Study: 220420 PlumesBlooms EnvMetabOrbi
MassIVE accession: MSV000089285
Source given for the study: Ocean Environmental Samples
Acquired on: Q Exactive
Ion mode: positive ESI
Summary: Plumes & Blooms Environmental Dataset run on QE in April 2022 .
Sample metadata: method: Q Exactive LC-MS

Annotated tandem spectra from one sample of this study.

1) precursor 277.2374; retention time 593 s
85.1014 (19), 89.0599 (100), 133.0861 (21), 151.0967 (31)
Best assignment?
The ion is C15H33O4+.
Peak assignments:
85.1014 C6H13+
151.0967 C6H15O4+

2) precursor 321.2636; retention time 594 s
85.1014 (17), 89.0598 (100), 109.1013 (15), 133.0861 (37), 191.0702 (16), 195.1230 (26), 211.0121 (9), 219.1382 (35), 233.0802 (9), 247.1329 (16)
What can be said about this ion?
C17H37O5+; most likely C17H36O5 as [M+H]+. No structure assigned.
Chance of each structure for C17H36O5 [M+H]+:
2-[2-[2-(2-nonoxyethoxy)ethoxy]ethoxy]ethanol, CCCCCCCCCOCCOCCOCCOCCO, p=19%
not listed, p=81%
Peak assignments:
85.1014 C6H13+
109.1013 C8H13+
195.1230 C8H19O5+

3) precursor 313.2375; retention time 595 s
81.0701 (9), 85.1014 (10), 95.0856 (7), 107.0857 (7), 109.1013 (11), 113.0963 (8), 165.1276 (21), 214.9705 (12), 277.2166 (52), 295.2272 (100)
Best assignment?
Level 3: related to FA 18:2;O, with +O (+15.9949 Da). That gives C18H32O4 ([M+H]+). Treat the relationship as a lead only.
Peak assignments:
81.0701 C6H9+
95.0856 C7H11+
107.0857 C8H11+
109.1013 C8H13+
113.0963 C7H13O+
165.1276 C11H17O+
277.2166 C18H29O2+ loss of 2 H2O
295.2272 C18H31O3+ loss of H2O

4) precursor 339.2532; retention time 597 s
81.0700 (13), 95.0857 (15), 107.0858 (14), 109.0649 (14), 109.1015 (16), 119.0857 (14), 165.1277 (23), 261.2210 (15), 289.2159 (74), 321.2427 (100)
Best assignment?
The ion is C20H35O4+.
Peak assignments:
81.0700 C6H9+
95.0857 C7H11+
107.0858 C8H11+
109.0649 C7H9O+
109.1015 C8H13+
119.0857 C9H11+
165.1277 C11H17O+
261.2210 C18H29O+ loss of C2H6O3
289.2159 C19H29O2+ loss of CH6O2
321.2427 C20H33O3+ loss of H2O

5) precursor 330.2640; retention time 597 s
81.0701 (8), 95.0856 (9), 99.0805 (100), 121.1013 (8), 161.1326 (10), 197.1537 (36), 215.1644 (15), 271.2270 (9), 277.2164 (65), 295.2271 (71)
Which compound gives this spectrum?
The ion is C18H36NO4+.
Peak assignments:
81.0701 C6H9+
95.0856 C7H11+
99.0805 C6H11O+
121.1013 C9H13+
161.1326 C12H17+
197.1537 C12H21O2+
215.1644 C12H23O3+
271.2270 C16H31O3+ loss of C2H5NO
277.2164 C18H29O2+ loss of 2 H2O + NH3
295.2271 C18H31O3+ loss of H2O + NH3

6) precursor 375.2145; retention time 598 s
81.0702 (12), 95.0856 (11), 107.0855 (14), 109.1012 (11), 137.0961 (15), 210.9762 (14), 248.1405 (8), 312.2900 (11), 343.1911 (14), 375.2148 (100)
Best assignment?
C20H32NaO5+; most likely C20H32O5 as [M+Na]+. No structure assigned.
Chance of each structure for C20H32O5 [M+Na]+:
Thromboxane A2, CCCCCC(O)C=CC1OC2CC(O2)C1CC=CCCCC(=O)O, p=13%
CC(C)C1C=C2C(O)CC3C(C)(C(=O)O)CCCC3(C)C2(O)C(O)C1, p=4%
not listed, p=83%
Peak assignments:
81.0702 C6H9+
95.0856 C7H11+
107.0855 C8H11+
109.1012 C8H13+
137.0961 C9H13O+
248.1405 C15H20O3+•
375.2148 C20H32NaO5+ precursor

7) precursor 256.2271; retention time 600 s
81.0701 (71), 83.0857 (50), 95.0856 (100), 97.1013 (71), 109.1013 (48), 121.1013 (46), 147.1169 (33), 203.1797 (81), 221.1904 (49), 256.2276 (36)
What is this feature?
The ion is C15H30NO2+.
Peak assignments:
81.0701 C6H9+
83.0857 C6H11+
95.0856 C7H11+
97.1013 C7H13+
109.1013 C8H13+
121.1013 C9H13+
203.1797 C15H23+ loss of 2 H2O + NH3
221.1904 C15H25O+ loss of H2O + NH3
256.2276 C15H30NO2+ precursor

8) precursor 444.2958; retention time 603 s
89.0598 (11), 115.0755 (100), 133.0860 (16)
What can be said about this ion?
Precursor ion composition C23H42NO7+; no structure assigned.
Peak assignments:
89.0598 C4H9O2+
115.0755 C6H11O2+
133.0860 C6H13O3+

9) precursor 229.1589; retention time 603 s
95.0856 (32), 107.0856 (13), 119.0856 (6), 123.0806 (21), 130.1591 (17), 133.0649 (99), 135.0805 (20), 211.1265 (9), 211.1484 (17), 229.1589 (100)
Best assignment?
The ion is C16H21O+.
Peak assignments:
95.0856 C7H11+
107.0856 C8H11+
119.0856 C9H11+
123.0806 C8H11O+
133.0649 C9H9O+ loss of C7H12
135.0805 C9H11O+ loss of C7H10
211.1484 C16H19+ loss of H2O
229.1589 C16H21O+ precursor

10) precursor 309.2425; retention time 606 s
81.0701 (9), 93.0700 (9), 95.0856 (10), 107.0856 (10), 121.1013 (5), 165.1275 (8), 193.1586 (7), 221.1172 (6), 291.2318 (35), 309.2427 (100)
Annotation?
The ion is C19H33O3+.
Peak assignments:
81.0701 C6H9+
93.0700 C7H9+
95.0856 C7H11+
107.0856 C8H11+
121.1013 C9H13+
165.1275 C11H17O+
193.1586 C13H21O+
291.2318 C19H31O2+ loss of H2O
309.2427 C19H33O3+ precursor

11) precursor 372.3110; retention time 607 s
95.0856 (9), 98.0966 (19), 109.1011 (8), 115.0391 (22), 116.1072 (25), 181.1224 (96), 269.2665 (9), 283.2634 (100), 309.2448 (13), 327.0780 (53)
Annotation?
The ion is C21H42NO4+.
Peak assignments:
95.0856 C7H11+
109.1011 C8H13+
115.0391 C5H7O3+
181.1224 C11H17O2+
283.2634 C18H35O2+ loss of C3H7NO2

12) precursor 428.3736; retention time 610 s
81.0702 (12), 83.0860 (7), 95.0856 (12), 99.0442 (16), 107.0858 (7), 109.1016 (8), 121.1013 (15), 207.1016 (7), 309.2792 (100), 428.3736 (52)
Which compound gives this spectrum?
The ion is C25H50NO4+.
Peak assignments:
81.0702 C6H9+
83.0860 C6H11+
95.0856 C7H11+
99.0442 C5H7O2+
107.0858 C8H11+
109.1016 C8H13+
121.1013 C9H13+
309.2792 C20H37O2+
428.3736 C25H50NO4+ precursor

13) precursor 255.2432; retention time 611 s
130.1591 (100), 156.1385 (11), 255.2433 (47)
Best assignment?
C15H31N2O+; most likely C15H30N2O as [M+H]+. No structure assigned.
Chance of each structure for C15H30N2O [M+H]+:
1,1-dibutyl-3-cyclohexylurea, CCCCN(CCCC)C(=O)NC1CCCCC1, p=32%
3-cyclohexyl-1,1-bis(2-methylpropyl)urea, CC(C)CN(CC(C)C)C(=O)NC1CCCCC1, p=17%
not listed, p=51%
Peak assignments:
130.1591 C8H20N+
156.1385 C9H18NO+ loss of C6H13N
255.2433 C15H31N2O+ precursor

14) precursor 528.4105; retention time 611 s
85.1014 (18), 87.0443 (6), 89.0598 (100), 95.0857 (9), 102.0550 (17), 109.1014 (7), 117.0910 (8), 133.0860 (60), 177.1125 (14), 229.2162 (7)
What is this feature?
C26H58NO9+; most likely C26H54O9 as [M+NH4]+. No structure assigned.
Chance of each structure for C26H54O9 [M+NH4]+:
CCCCCCCCCCOCCOCCOCCOCCOCCOCCOCCOCCO, p=46%
CC(C)CCCCCCCOCCOCCOCCOCCOCCOCCOCCOCCO, p=5%
not listed, p=49%
Peak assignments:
85.1014 C6H13+
87.0443 C4H7O2+
89.0598 C4H9O2+
95.0857 C7H11+
109.1014 C8H13+
117.0910 C6H13O2+
133.0860 C6H13O3+
177.1125 C8H17O4+
229.2162 C14H29O2+

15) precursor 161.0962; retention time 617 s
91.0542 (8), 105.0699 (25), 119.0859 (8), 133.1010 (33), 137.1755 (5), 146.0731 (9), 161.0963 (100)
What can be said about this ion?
The ion is C11H13O+.
Peak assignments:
91.0542 C7H7+ loss of C4H6O
105.0699 C8H9+ loss of C3H4O
119.0859 C9H11+ loss of C2H2O
133.1010 C10H13+ loss of CO
146.0731 C10H10O+•
161.0963 C11H13O+ precursor

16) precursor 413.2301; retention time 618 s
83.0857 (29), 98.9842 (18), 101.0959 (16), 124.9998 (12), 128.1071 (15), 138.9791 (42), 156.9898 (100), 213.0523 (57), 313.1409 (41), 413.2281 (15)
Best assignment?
C18H38O8P+; most likely C18H37O8P as [M+H]+. No structure assigned.
Chance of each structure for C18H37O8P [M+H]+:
CCCCOCCOP(=O)(OCCOCCCC)OCC(=O)OCCCC (in silico), p=17%
not listed, p=83%
Peak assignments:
83.0857 C6H11+
98.9842 H4O4P+
101.0959 C6H13O+
124.9998 C2H6O4P+
138.9791 C2H4O5P+
156.9898 C2H6O6P+
213.0523 C6H14O6P+
313.1409 C12H26O7P+
413.2281 C18H38O8P+ precursor

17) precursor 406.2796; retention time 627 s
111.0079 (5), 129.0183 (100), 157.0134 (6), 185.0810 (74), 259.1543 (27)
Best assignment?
C20H40NO7+; most likely C20H36O7 as [M+NH4]+. No structure assigned.
Chance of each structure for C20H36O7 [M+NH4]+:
CCCCCCOC(=O)C(O)(CC(=O)OCCCC)CC(=O)OCCCC, p=28%
CCCCCCOC(=O)CC(O)(CC(=O)OCCCC)C(=O)OCCCC (in silico), p=15%
tributyl 2-ethoxypropane-1,2,3-tricarboxylate, CCCCOC(=O)CC(CC(=O)OCCCC)(OCC)C(=O)OCCCC, p=4%
not listed, p=53%
Peak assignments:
111.0079 C5H3O3+
129.0183 C5H5O4+
157.0134 C6H5O5+
185.0810 C9H13O4+
259.1543 C13H23O5+

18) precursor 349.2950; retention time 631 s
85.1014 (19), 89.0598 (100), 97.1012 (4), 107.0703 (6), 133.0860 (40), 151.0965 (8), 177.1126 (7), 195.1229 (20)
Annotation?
C19H41O5+; most likely C19H40O5 as [M+H]+. No structure assigned.
Chance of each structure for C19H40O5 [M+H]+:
2-[2-[2-(2-undecoxyethoxy)ethoxy]ethoxy]ethanol, CCCCCCCCCCCOCCOCCOCCOCCO, p=43%
2-[2-[2-[2-(3-methyldecoxy)ethoxy]ethoxy]ethoxy]ethanol, CCCCCCCC(C)CCOCCOCCOCCOCCO, p=6%
2-[2-[2-[2-(2-methyldecoxy)ethoxy]ethoxy]ethoxy]ethanol, CCCCCCCCC(C)COCCOCCOCCOCCO, p=5%
2-[2-[2-[2-(9-methyldecoxy)ethoxy]ethoxy]ethoxy]ethanol, CC(C)CCCCCCCCOCCOCCOCCOCCO, p=4%
2-[2-[2-[2-(4-methyldecoxy)ethoxy]ethoxy]ethoxy]ethanol, CCCCCCC(C)CCCOCCOCCOCCOCCO, p=3%
not listed, p=39%
Peak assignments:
85.1014 C6H13+
97.1012 C7H13+
107.0703 C4H11O3+
151.0965 C6H15O4+
195.1229 C8H19O5+

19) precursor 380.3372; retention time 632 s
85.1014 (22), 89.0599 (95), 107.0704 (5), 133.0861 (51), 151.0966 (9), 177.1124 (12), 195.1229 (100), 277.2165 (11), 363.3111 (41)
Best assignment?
3,6,9,12-Tetraoxatetracosan-1-ol, CCCCCCCCCCCCOCCOCCOCCOCCO or a close isomer (C20H42O5, [M+NH4]+). Class: Organooxygen compounds.
Chance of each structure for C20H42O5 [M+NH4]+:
3,6,9,12-Tetraoxatetracosan-1-ol, CCCCCCCCCCCCOCCOCCOCCOCCO, p=41%
2-[2-[2-[2-(3-methylundecoxy)ethoxy]ethoxy]ethoxy]ethanol, CCCCCCCCC(C)CCOCCOCCOCCOCCO, p=6%
not listed, p=53%
Peak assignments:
85.1014 C6H13+
107.0704 C4H11O3+
151.0966 C6H15O4+
195.1229 C8H19O5+
363.3111 C20H43O5+ loss of NH3

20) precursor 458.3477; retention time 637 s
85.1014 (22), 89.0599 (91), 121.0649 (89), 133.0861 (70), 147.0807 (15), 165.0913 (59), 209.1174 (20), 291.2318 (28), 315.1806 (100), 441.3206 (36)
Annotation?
The ion is C25H48NO6+. Class: Benzene and substituted derivatives.
Peak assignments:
85.1014 C6H13+
121.0649 C8H9O+
147.0807 C10H11O+
165.0913 C10H13O2+
209.1174 C12H17O3+
315.1806 C16H27O6+
441.3206 C25H45O6+ loss of NH3

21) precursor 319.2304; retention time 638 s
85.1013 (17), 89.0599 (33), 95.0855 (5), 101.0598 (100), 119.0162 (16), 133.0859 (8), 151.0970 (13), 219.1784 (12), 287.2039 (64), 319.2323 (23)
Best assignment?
C17H35O3S+; most likely C17H34O3S as [M+H]+. No structure assigned.
Chance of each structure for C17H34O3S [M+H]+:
methyl 3-dodecylsulfinylbutanoate, CCCCCCCCCCCCS(=O)C(C)CC(=O)OC, p=18%
methyl 3-dodecylsulfinyl-2-methylpropanoate, CCCCCCCCCCCCS(=O)CC(C)C(=O)OC, p=13%
not listed, p=69%
Peak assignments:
85.1013 C6H13+
95.0855 C7H11+
101.0598 C5H9O2+
119.0162 C4H7O2S+
219.1784 C12H27OS+
287.2039 C16H31O2S+ loss of CH4O
319.2323 C17H35O3S+ precursor

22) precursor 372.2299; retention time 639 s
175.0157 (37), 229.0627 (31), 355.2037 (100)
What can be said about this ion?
The ion is C19H35NO4P+. This ion alone may not settle the call.
Peak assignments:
175.0157 C6H8O4P+
229.0627 C10H14O4P+
355.2037 C19H32O4P+ loss of NH3

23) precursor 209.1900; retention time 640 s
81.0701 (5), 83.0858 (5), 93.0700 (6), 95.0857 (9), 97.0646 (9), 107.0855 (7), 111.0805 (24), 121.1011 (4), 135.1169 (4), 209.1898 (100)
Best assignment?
The ion is C14H25O+.
Peak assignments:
81.0701 C6H9+
83.0858 C6H11+
93.0700 C7H9+
95.0857 C7H11+
97.0646 C6H9O+
107.0855 C8H11+
111.0805 C7H11O+ loss of C7H14
121.1011 C9H13+ loss of C5H12O
135.1169 C10H15+ loss of C4H10O
209.1898 C14H25O+ precursor

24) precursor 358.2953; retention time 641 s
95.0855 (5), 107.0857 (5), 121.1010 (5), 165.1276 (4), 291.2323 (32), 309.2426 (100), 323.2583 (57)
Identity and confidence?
The ion is C20H40NO4+.
Peak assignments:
95.0855 C7H11+
107.0857 C8H11+
121.1010 C9H13+
165.1276 C11H17O+
291.2323 C19H31O2+ loss of CH9NO2
309.2426 C19H33O3+ loss of CH7NO
323.2583 C20H35O3+ loss of H2O + NH3

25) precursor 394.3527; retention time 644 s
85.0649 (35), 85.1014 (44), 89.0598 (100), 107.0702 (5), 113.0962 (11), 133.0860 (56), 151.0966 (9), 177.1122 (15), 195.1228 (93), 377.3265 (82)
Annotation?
C21H48NO5+; most likely C21H44O5 as [M+NH4]+. No structure assigned.
Chance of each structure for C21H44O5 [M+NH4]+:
2-[2-[2-(2-tridecoxyethoxy)ethoxy]ethoxy]ethanol, CCCCCCCCCCCCCOCCOCCOCCOCCO, p=39%
2-[2-[2-[2-(11-methyldodecoxy)ethoxy]ethoxy]ethoxy]ethanol, CC(C)CCCCCCCCCCOCCOCCOCCOCCO, p=11%
CCCCCCCCCC(C)CCOCCOCCOCCOCCO (in silico), p=3%
not listed, p=47%
Peak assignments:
85.0649 C5H9O+
85.1014 C6H13+
107.0702 C4H11O3+
113.0962 C7H13O+
151.0966 C6H15O4+
195.1228 C8H19O5+
377.3265 C21H45O5+ loss of NH3

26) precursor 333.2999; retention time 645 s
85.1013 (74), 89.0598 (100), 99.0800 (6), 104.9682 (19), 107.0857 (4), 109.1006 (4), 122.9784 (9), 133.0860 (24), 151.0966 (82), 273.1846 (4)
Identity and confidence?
C19H41O4+; most likely C19H40O4 as [M+H]+. No structure assigned. Class: Organooxygen compounds.
Chance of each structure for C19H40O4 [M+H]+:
2-[2-(2-tridecoxyethoxy)ethoxy]ethanol, CCCCCCCCCCCCCOCCOCCOCCO, p=51%
not listed, p=49%
Peak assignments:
85.1013 C6H13+
99.0800 C6H11O+
107.0857 C8H11+
109.1006 C8H13+
151.0966 C6H15O4+

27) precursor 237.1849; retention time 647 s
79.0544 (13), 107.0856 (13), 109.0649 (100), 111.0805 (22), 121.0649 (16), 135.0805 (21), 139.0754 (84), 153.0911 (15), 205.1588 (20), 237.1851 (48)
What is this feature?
The ion is C15H25O2+.
Peak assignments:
79.0544 C6H7+
107.0856 C8H11+
109.0649 C7H9O+
111.0805 C7H11O+
121.0649 C8H9O+
135.0805 C9H11O+
139.0754 C8H11O2+ loss of C7H14
153.0911 C9H13O2+ loss of C6H12
205.1588 C14H21O+ loss of CH4O
237.1851 C15H25O2+ precursor

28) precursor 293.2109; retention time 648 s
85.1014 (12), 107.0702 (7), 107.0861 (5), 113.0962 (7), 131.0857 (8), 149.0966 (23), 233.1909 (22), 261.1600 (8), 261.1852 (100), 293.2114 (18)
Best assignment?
The ion is C18H29O3+.
Peak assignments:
85.1014 C6H13+
107.0702 C4H11O3+
107.0861 C8H11+
113.0962 C7H13O+
131.0857 C10H11+
149.0966 C10H13O+
233.1909 C16H25O+ loss of C2H4O2
261.1852 C17H25O2+ loss of CH4O
293.2114 C18H29O3+ precursor

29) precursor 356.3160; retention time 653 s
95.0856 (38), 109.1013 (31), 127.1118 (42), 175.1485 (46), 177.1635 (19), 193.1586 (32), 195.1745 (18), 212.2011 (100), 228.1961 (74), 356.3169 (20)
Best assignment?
The ion is C21H42NO3+.
Peak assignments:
95.0856 C7H11+
109.1013 C8H13+
127.1118 C8H15O+
175.1485 C13H19+
177.1635 C13H21+
193.1586 C13H21O+
195.1745 C13H23O+
212.2011 C13H26NO+
228.1961 C13H26NO2+
356.3169 C21H42NO3+ precursor

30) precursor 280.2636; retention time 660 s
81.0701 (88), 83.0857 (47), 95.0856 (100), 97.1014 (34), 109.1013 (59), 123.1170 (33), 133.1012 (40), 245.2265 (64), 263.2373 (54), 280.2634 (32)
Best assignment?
The ion is C18H34NO+.
Peak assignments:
81.0701 C6H9+
83.0857 C6H11+
95.0856 C7H11+
97.1014 C7H13+
109.1013 C8H13+
123.1170 C9H15+
133.1012 C10H13+
245.2265 C18H29+ loss of H2O + NH3
263.2373 C18H31O+ loss of NH3
280.2634 C18H34NO+ precursor

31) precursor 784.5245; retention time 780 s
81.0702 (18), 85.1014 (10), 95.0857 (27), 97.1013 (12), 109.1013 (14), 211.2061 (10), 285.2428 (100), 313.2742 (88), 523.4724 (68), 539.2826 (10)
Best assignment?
[M+NH4]+ of SQDG 14:0_16:0, C39H74O12S (rule-based lipid annotation).
Peak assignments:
81.0702 C6H9+
85.1014 C6H13+
95.0857 C7H11+
97.1013 C7H13+
109.1013 C8H13+
211.2061 C14H27O+
285.2428 C17H33O3+
313.2742 C19H37O3+
523.4724 C33H63O4+

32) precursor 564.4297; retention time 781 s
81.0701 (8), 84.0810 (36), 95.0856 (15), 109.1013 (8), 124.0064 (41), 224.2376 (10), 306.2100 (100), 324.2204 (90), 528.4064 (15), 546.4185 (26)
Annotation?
C30H62NO6S+; most likely C30H61NO6S as [M+H]+. No structure assigned.
Chance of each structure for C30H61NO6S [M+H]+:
CCCCCCCCCCCCCC(O)C(=O)NC(CS(=O)(=O)O)C(O)CCCCCCCCCCCC, p=13%
not listed, p=87%
Peak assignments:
81.0701 C6H9+
84.0810 C5H10N+
95.0856 C7H11+
109.1013 C8H13+
124.0064 C2H6NO3S+
224.2376 C15H30N+
306.2100 C15H32NO3S+
324.2204 C15H34NO4S+
546.4185 C30H60NO5S+ loss of H2O
